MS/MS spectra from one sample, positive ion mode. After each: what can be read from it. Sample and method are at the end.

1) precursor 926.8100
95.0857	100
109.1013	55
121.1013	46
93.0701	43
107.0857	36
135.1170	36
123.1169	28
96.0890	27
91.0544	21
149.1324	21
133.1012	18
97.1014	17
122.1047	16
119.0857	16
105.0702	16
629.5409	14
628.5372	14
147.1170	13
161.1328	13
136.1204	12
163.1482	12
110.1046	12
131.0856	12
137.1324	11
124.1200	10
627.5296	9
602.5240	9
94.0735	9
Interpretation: C59H104O6, [M+NH4]+: TG 56:5 or an isomer (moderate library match). Belongs to triacylglycerol. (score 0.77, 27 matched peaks). RT 4213 s.
Fragment ions: 163.1482 C12H19+; 161.1328 C12H17+; 149.1324 C11H17+; 147.1170 C11H15+; 137.1324 C10H17+; 135.1170 C10H15+; 133.1012 C10H13+; 131.0856 C10H11+; 123.1169 C9H15+; 121.1013 C9H13+; 119.0857 C9H11+; 109.1013 C8H13+; 107.0857 C8H11+; 105.0702 C8H9+; 97.1014 C7H13+; 95.0857 C7H11+; 93.0701 C7H9+; 91.0544 C7H7+

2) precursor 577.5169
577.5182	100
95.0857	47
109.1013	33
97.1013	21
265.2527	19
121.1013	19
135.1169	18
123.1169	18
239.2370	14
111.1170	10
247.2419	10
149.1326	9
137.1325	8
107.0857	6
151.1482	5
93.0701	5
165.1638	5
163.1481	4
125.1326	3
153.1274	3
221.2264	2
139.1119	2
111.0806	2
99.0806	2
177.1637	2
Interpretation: Composition C37H69O4+; not identified further. Likely class: Glycerolipids. (p = 1.00). RT 4228 s.
Fragment ions: 577.5182 C37H69O4+ precursor; 265.2527 C18H33O+; 247.2419 C18H31+; 239.2370 C16H31O+; 221.2264 C16H29+; 165.1638 C12H21+; 163.1481 C12H19+; 153.1274 C10H17O+; 151.1482 C11H19+; 149.1326 C11H17+; 137.1325 C10H17+; 135.1169 C10H15+; 125.1326 C9H17+; 123.1169 C9H15+; 121.1013 C9H13+; 111.1170 C8H15+; 109.1013 C8H13+; 107.0857 C8H11+; 97.1013 C7H13+; 95.0857 C7H11+; 93.0701 C7H9+

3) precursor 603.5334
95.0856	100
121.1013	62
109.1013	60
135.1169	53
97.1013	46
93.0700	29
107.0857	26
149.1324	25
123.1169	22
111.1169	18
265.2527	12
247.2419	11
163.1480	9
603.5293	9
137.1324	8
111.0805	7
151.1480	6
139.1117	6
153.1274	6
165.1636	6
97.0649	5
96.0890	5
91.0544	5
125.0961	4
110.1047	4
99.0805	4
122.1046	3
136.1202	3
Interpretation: Ion C39H71O4+, likely [M+H-H2O]+ of C39H72O5; structure open. Likely class: Glycerolipids. (p = 0.95). RT 4238 s.
Fragment ions: 603.5293 C39H71O4+ precursor; 265.2527 C18H33O+; 247.2419 C18H31+; 165.1636 C12H21+; 163.1480 C12H19+; 153.1274 C10H17O+; 151.1480 C11H19+; 149.1324 C11H17+; 139.1117 C9H15O+; 137.1324 C10H17+; 135.1169 C10H15+; 125.0961 C8H13O+; 123.1169 C9H15+; 121.1013 C9H13+; 111.1169 C8H15+; 111.0805 C7H11O+; 109.1013 C8H13+; 107.0857 C8H11+; 97.1013 C7H13+; 97.0649 C6H9O+; 95.0856 C7H11+; 93.0700 C7H9+; 91.0544 C7H7+

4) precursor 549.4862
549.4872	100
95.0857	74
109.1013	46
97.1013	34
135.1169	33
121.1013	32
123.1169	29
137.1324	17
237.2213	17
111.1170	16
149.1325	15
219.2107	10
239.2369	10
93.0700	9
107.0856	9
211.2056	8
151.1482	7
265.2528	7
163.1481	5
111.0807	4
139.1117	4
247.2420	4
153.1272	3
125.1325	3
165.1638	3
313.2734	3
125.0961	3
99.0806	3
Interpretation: Ion C35H65O4+, likely [M+H-H2O]+ of C35H66O5; structure open. Likely class: Glycerolipids. (p = 0.92). RT 4240 s.
Fragment ions: 549.4872 C35H65O4+ precursor; 313.2734 C19H37O3+; 265.2528 C18H33O+; 247.2420 C18H31+; 239.2369 C16H31O+; 237.2213 C16H29O+; 219.2107 C16H27+; 211.2056 C14H27O+; 165.1638 C12H21+; 163.1481 C12H19+; 153.1272 C10H17O+; 151.1482 C11H19+; 149.1325 C11H17+; 139.1117 C9H15O+; 137.1324 C10H17+; 135.1169 C10H15+; 125.1325 C9H17+; 123.1169 C9H15+; 121.1013 C9H13+; 111.1170 C8H15+; 111.0807 C7H11O+; 109.1013 C8H13+; 107.0856 C8H11+; 97.1013 C7H13+; 95.0857 C7H11+; 93.0700 C7H9+

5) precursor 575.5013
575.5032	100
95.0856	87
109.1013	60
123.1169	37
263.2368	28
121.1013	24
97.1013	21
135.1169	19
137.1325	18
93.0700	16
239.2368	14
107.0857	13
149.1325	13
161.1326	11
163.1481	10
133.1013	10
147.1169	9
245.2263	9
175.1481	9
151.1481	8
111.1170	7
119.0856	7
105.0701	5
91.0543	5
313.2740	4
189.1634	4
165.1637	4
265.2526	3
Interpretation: Ion C37H67O4+, likely [M+H-H2O]+ of C37H68O5; structure open. Likely class: Glycerolipids. (p = 0.95). RT 4245 s.
Fragment ions: 575.5032 C37H67O4+ precursor; 313.2740 C19H37O3+; 263.2368 C18H31O+; 245.2263 C18H29+; 239.2368 C16H31O+; 189.1634 C14H21+; 175.1481 C13H19+; 165.1637 C12H21+; 163.1481 C12H19+; 161.1326 C12H17+; 151.1481 C11H19+; 149.1325 C11H17+; 147.1169 C11H15+; 137.1325 C10H17+; 135.1169 C10H15+; 133.1013 C10H13+; 123.1169 C9H15+; 121.1013 C9H13+; 119.0856 C9H11+; 111.1170 C8H15+; 109.1013 C8H13+; 107.0857 C8H11+; 105.0701 C8H9+; 97.1013 C7H13+; 95.0856 C7H11+; 93.0700 C7H9+; 91.0543 C7H7+

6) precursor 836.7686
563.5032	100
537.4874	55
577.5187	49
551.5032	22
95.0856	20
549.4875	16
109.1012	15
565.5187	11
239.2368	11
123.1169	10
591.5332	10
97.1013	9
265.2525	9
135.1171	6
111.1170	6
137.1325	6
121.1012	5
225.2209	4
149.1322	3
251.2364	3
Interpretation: Level 3: TG 49:1 | C52H98O6 | [M+NH4]+. RT 4252 s.
Fragment ions: 591.5332 C38H71O4+; 577.5187 C37H69O4+; 565.5187 C36H69O4+; 563.5032 C36H67O4+; 551.5032 C35H67O4+; 549.4875 C35H65O4+; 537.4874 C34H65O4+; 265.2525 C18H33O+; 239.2368 C16H31O+; 225.2209 C15H29O+; 137.1325 C10H17+; 135.1171 C10H15+; 123.1169 C9H15+; 121.1012 C9H13+; 111.1170 C8H15+; 109.1012 C8H13+; 97.1013 C7H13+; 95.0856 C7H11+

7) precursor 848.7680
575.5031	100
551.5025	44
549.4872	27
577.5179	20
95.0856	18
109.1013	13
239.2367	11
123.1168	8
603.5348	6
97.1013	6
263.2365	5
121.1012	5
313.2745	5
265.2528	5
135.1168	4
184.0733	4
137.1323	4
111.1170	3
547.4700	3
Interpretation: Level 3: TG 50:2 | C53H98O6 | [M+NH4]+. Only the total of carbons and double bonds is known. RT 4259 s.
Fragment ions: 603.5348 C39H71O4+; 577.5179 C37H69O4+; 575.5031 C37H67O4+; 551.5025 C35H67O4+; 549.4872 C35H65O4+; 313.2745 C19H37O3+; 265.2528 C18H33O+; 263.2365 C18H31O+; 239.2367 C16H31O+; 135.1168 C10H15+; 123.1168 C9H15+; 121.1012 C9H13+; 109.1013 C8H13+; 97.1013 C7H13+; 95.0856 C7H11+

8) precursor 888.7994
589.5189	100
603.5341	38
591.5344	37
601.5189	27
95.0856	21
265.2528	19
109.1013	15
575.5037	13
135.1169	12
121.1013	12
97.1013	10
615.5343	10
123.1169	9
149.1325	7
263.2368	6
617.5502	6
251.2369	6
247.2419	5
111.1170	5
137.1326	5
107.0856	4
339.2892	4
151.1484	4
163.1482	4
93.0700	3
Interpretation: Lipid: TG 53:3 (C56H102O6, [M+NH4]+). RT 4261 s.
Fragment ions: 617.5502 C40H73O4+; 615.5343 C40H71O4+; 603.5341 C39H71O4+; 601.5189 C39H69O4+; 591.5344 C38H71O4+; 589.5189 C38H69O4+; 575.5037 C37H67O4+; 339.2892 C21H39O3+; 265.2528 C18H33O+; 263.2368 C18H31O+; 251.2369 C17H31O+; 247.2419 C18H31+; 149.1325 C11H17+; 137.1326 C10H17+; 135.1169 C10H15+; 123.1169 C9H15+; 121.1013 C9H13+; 111.1170 C8H15+; 109.1013 C8H13+; 107.0856 C8H11+; 97.1013 C7H13+; 95.0856 C7H11+

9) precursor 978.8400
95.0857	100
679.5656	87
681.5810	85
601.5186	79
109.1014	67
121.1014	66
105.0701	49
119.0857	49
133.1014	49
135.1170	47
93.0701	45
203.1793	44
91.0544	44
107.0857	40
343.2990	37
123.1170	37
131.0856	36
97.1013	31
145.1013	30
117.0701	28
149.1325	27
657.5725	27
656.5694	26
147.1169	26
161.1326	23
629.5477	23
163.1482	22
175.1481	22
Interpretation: Composition C63H112NO6+; not identified further. Likely class: Glycerolipids. (p = 1.00). RT 4268 s.
Fragment ions: 681.5810 C45H77O4+; 679.5656 C45H75O4+; 629.5477 C41H73O4+; 601.5186 C39H69O4+; 343.2990 C24H39O+; 203.1793 C15H23+; 175.1481 C13H19+; 163.1482 C12H19+; 161.1326 C12H17+; 149.1325 C11H17+; 147.1169 C11H15+; 145.1013 C11H13+; 135.1170 C10H15+; 133.1014 C10H13+; 131.0856 C10H11+; 123.1170 C9H15+; 121.1014 C9H13+; 119.0857 C9H11+; 117.0701 C9H9+; 109.1014 C8H13+; 107.0857 C8H11+; 105.0701 C8H9+; 97.1013 C7H13+; 95.0857 C7H11+; 93.0701 C7H9+; 91.0544 C7H7+

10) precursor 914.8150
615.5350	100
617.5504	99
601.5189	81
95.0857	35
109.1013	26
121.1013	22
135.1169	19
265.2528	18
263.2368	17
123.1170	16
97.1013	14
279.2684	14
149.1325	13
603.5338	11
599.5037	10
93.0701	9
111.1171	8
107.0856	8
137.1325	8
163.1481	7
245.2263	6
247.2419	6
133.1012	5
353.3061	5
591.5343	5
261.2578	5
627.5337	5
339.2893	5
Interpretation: triacylglycerol; TG 55:4; C58H104O6; [M+NH4]+. RT 4270 s.
Fragment ions: 627.5337 C41H71O4+; 617.5504 C40H73O4+; 615.5350 C40H71O4+; 603.5338 C39H71O4+; 601.5189 C39H69O4+; 599.5037 C39H67O4+; 591.5343 C38H71O4+; 353.3061 C22H41O3+; 339.2893 C21H39O3+; 279.2684 C19H35O+; 265.2528 C18H33O+; 263.2368 C18H31O+; 261.2578 C19H33+; 247.2419 C18H31+; 245.2263 C18H29+; 163.1481 C12H19+; 149.1325 C11H17+; 137.1325 C10H17+; 135.1169 C10H15+; 133.1012 C10H13+; 123.1170 C9H15+; 121.1013 C9H13+; 111.1171 C8H15+; 109.1013 C8H13+; 107.0856 C8H11+; 97.1013 C7H13+; 95.0857 C7H11+; 93.0701 C7H9+

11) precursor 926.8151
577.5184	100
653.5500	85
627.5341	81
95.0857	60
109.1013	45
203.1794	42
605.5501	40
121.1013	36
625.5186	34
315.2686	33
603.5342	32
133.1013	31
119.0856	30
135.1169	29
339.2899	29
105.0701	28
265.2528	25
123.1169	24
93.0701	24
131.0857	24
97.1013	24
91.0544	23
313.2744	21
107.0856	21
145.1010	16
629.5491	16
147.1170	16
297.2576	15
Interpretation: Lipid: TG 56:5 (C59H104O6, [M+NH4]+). RT 4273 s.
Fragment ions: 653.5500 C43H73O4+; 629.5491 C41H73O4+; 627.5341 C41H71O4+; 625.5186 C41H69O4+; 605.5501 C39H73O4+; 603.5342 C39H71O4+; 577.5184 C37H69O4+; 339.2899 C21H39O3+; 315.2686 C22H35O+; 313.2744 C19H37O3+; 297.2576 C22H33+; 265.2528 C18H33O+; 203.1794 C15H23+; 147.1170 C11H15+; 145.1010 C11H13+; 135.1169 C10H15+; 133.1013 C10H13+; 131.0857 C10H11+; 123.1169 C9H15+; 121.1013 C9H13+; 119.0856 C9H11+; 109.1013 C8H13+; 107.0856 C8H11+; 105.0701 C8H9+; 97.1013 C7H13+; 95.0857 C7H11+; 93.0701 C7H9+; 91.0544 C7H7+

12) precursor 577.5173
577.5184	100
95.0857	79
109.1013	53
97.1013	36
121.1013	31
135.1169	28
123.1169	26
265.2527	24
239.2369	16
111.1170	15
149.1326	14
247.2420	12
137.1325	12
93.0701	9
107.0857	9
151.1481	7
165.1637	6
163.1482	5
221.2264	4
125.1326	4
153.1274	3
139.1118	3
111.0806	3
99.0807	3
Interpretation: Composition C37H69O4+; not identified further. Likely class: Glycerolipids. (p = 1.00). RT 4287 s.
Fragment ions: 577.5184 C37H69O4+ precursor; 265.2527 C18H33O+; 247.2420 C18H31+; 239.2369 C16H31O+; 221.2264 C16H29+; 165.1637 C12H21+; 163.1482 C12H19+; 153.1274 C10H17O+; 151.1481 C11H19+; 149.1326 C11H17+; 137.1325 C10H17+; 135.1169 C10H15+; 125.1326 C9H17+; 123.1169 C9H15+; 121.1013 C9H13+; 111.1170 C8H15+; 109.1013 C8H13+; 107.0857 C8H11+; 97.1013 C7H13+; 95.0857 C7H11+; 93.0701 C7H9+

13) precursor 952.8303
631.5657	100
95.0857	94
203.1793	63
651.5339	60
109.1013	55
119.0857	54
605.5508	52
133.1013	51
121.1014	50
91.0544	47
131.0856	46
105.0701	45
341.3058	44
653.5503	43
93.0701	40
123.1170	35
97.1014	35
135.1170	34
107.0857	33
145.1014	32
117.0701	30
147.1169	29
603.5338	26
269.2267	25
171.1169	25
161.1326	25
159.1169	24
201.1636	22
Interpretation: Level 3: TG 58:6 | C61H106O6 | [M+NH4]+. RT 4288 s.
Fragment ions: 653.5503 C43H73O4+; 651.5339 C43H71O4+; 631.5657 C41H75O4+; 605.5508 C39H73O4+; 603.5338 C39H71O4+; 341.3058 C21H41O3+; 269.2267 C20H29+; 203.1793 C15H23+; 201.1636 C15H21+; 171.1169 C13H15+; 161.1326 C12H17+; 159.1169 C12H15+; 147.1169 C11H15+; 145.1014 C11H13+; 135.1170 C10H15+; 133.1013 C10H13+; 131.0856 C10H11+; 123.1170 C9H15+; 121.1014 C9H13+; 119.0857 C9H11+; 117.0701 C9H9+; 109.1013 C8H13+; 107.0857 C8H11+; 105.0701 C8H9+; 97.1014 C7H13+; 95.0857 C7H11+; 93.0701 C7H9+; 91.0544 C7H7+

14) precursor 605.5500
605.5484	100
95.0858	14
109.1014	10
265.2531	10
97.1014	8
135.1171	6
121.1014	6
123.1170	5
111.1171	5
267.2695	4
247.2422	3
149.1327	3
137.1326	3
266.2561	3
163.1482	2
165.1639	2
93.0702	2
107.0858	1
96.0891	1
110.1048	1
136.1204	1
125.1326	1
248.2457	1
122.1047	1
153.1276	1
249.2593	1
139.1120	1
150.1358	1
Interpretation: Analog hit: DG 34:1 | [M+H-H2O]+ | delta +28.0313 | +C2H4. That gives C39H73O4+. The formula is firmer than the structure. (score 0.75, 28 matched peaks) Possibly an in-source product of scan 13. RT 4289 s.
Fragment ions: 605.5484 C39H73O4+ precursor; 267.2695 C18H35O+; 265.2531 C18H33O+; 247.2422 C18H31+; 165.1639 C12H21+; 163.1482 C12H19+; 149.1327 C11H17+; 139.1120 C9H15O+; 137.1326 C10H17+; 135.1171 C10H15+; 125.1326 C9H17+; 123.1170 C9H15+; 121.1014 C9H13+; 111.1171 C8H15+; 109.1014 C8H13+; 107.0858 C8H11+; 97.1014 C7H13+; 95.0858 C7H11+; 93.0702 C7H9+

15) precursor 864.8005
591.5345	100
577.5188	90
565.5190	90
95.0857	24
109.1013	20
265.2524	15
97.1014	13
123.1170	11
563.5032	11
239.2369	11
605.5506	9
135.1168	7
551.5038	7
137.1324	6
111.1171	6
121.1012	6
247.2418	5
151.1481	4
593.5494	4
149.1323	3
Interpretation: Level 3: TG 51:1 | C54H102O6 | [M+NH4]+. Sum composition; the individual chains are not resolved. RT 4295 s.
Fragment ions: 605.5506 C39H73O4+; 591.5345 C38H71O4+; 577.5188 C37H69O4+; 565.5190 C36H69O4+; 563.5032 C36H67O4+; 551.5038 C35H67O4+; 265.2524 C18H33O+; 247.2418 C18H31+; 239.2369 C16H31O+; 137.1324 C10H17+; 135.1168 C10H15+; 123.1170 C9H15+; 121.1012 C9H13+; 111.1171 C8H15+; 109.1013 C8H13+; 97.1014 C7H13+; 95.0857 C7H11+

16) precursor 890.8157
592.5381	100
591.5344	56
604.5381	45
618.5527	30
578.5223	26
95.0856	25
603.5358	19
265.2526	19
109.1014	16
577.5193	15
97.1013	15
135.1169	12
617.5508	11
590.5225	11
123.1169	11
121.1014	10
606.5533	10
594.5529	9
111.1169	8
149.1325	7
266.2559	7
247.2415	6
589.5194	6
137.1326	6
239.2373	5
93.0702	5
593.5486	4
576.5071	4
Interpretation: triacylglycerol; TG 53:2; C56H104O6; [M+NH4]+. RT 4301 s.
Fragment ions: 617.5508 C40H73O4+; 603.5358 C39H71O4+; 593.5486 C38H73O4+; 591.5344 C38H71O4+; 589.5194 C38H69O4+; 577.5193 C37H69O4+; 265.2526 C18H33O+; 247.2415 C18H31+; 239.2373 C16H31O+; 149.1325 C11H17+; 137.1326 C10H17+; 135.1169 C10H15+; 123.1169 C9H15+; 121.1014 C9H13+; 111.1169 C8H15+; 109.1014 C8H13+; 97.1013 C7H13+; 95.0856 C7H11+; 93.0702 C7H9+

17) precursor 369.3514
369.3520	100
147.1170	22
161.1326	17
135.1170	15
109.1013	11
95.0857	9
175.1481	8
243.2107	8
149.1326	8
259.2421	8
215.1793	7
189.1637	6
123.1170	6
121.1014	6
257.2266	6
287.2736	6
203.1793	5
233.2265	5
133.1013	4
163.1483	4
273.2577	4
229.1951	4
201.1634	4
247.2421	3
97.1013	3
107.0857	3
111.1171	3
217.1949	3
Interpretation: Composition C27H45+; not identified further. Likely class: Steroids and steroid derivatives. (p = 1.00). RT 4302 s.
Fragment ions: 369.3520 C27H45+ precursor; 287.2736 C21H35+ (loss of C6H10); 273.2577 C20H33+ (loss of C7H12); 259.2421 C19H31+; 257.2266 C19H29+; 247.2421 C18H31+; 243.2107 C18H27+; 233.2265 C17H29+; 229.1951 C17H25+; 217.1949 C16H25+; 215.1793 C16H23+; 203.1793 C15H23+; 201.1634 C15H21+; 189.1637 C14H21+; 175.1481 C13H19+; 163.1483 C12H19+; 161.1326 C12H17+; 149.1326 C11H17+; 147.1170 C11H15+; 135.1170 C10H15+; 133.1013 C10H13+; 123.1170 C9H15+; 121.1014 C9H13+; 111.1171 C8H15+; 109.1013 C8H13+; 107.0857 C8H11+; 97.1013 C7H13+; 95.0857 C7H11+

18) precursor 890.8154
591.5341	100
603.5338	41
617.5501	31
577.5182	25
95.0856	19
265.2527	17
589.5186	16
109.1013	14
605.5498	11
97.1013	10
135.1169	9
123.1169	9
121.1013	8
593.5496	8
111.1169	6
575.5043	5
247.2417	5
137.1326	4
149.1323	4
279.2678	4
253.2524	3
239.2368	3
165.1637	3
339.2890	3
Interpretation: Lipid: TG 53:2 (C56H104O6, [M+NH4]+). RT 4304 s.
Fragment ions: 617.5501 C40H73O4+; 605.5498 C39H73O4+; 603.5338 C39H71O4+; 593.5496 C38H73O4+; 591.5341 C38H71O4+; 589.5186 C38H69O4+; 577.5182 C37H69O4+; 575.5043 C37H67O4+; 265.2527 C18H33O+; 247.2417 C18H31+; 149.1323 C11H17+; 137.1326 C10H17+; 135.1169 C10H15+; 123.1169 C9H15+; 121.1013 C9H13+; 111.1169 C8H15+; 109.1013 C8H13+; 97.1013 C7H13+; 95.0856 C7H11+

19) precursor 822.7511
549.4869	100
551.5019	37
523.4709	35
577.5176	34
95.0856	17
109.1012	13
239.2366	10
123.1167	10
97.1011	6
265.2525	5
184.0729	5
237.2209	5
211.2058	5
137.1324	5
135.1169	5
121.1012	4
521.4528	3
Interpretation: triacylglycerol; TG 48:1; C51H96O6; [M+NH4]+. RT 4308 s.
Fragment ions: 577.5176 C37H69O4+; 551.5019 C35H67O4+; 549.4869 C35H65O4+; 523.4709 C33H63O4+; 265.2525 C18H33O+; 239.2366 C16H31O+; 237.2209 C16H29O+; 211.2058 C14H27O+; 137.1324 C10H17+; 135.1169 C10H15+; 123.1167 C9H15+; 121.1012 C9H13+; 109.1012 C8H13+; 97.1011 C7H13+; 95.0856 C7H11+

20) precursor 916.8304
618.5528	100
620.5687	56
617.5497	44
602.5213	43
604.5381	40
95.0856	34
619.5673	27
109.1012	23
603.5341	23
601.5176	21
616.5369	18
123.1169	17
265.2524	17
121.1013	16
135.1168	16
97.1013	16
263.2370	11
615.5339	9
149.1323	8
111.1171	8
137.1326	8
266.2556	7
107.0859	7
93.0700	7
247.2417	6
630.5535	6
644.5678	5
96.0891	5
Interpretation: Lipid: TG 55:3 (C58H106O6, [M+NH4]+). RT 4312 s.
Fragment ions: 619.5673 C40H75O4+; 617.5497 C40H73O4+; 615.5339 C40H71O4+; 603.5341 C39H71O4+; 601.5176 C39H69O4+; 265.2524 C18H33O+; 263.2370 C18H31O+; 247.2417 C18H31+; 149.1323 C11H17+; 137.1326 C10H17+; 135.1168 C10H15+; 123.1169 C9H15+; 121.1013 C9H13+; 111.1171 C8H15+; 109.1012 C8H13+; 107.0859 C8H11+; 97.1013 C7H13+; 95.0856 C7H11+; 93.0700 C7H9+

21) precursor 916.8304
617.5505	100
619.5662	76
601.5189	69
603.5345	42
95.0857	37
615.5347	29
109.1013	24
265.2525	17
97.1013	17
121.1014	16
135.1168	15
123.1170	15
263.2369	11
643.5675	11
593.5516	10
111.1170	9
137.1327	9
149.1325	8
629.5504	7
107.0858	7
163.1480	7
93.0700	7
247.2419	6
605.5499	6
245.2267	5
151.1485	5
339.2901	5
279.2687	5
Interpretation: triacylglycerol; TG 55:3; C58H106O6; [M+NH4]+. RT 4319 s.
Fragment ions: 643.5675 C42H75O4+; 629.5504 C41H73O4+; 619.5662 C40H75O4+; 617.5505 C40H73O4+; 615.5347 C40H71O4+; 605.5499 C39H73O4+; 603.5345 C39H71O4+; 601.5189 C39H69O4+; 593.5516 C38H73O4+; 339.2901 C21H39O3+; 279.2687 C19H35O+; 265.2525 C18H33O+; 263.2369 C18H31O+; 247.2419 C18H31+; 245.2267 C18H29+; 163.1480 C12H19+; 151.1485 C11H19+; 149.1325 C11H17+; 137.1327 C10H17+; 135.1168 C10H15+; 123.1170 C9H15+; 121.1014 C9H13+; 111.1170 C8H15+; 109.1013 C8H13+; 107.0858 C8H11+; 97.1013 C7H13+; 95.0857 C7H11+; 93.0700 C7H9+

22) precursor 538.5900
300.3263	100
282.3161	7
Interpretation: Composition C36H76NO+; not identified further. Likely class: Organonitrogen compounds. (p = 0.99). RT 4345 s.
Fragment ions: 300.3263 C19H42NO+; 282.3161 C19H40N+

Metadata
Organism: Mus musculus; MERS coronavirus
Instrument: LTQ Orbitrap Velos
Material: lung
Strain: C57BL/6J-hDPP4
Time: day 2
Treatment: icMERS-CoV MA1 infection, 5x10^4 pfu
Method: lipidomics LC-MS/MS positive mode, LTQ Orbitrap Velos, HSS T3
Dose: 5x10^4 pfu
Data set: Mouse lung lipidome response to an icMERS coronavirus MM001
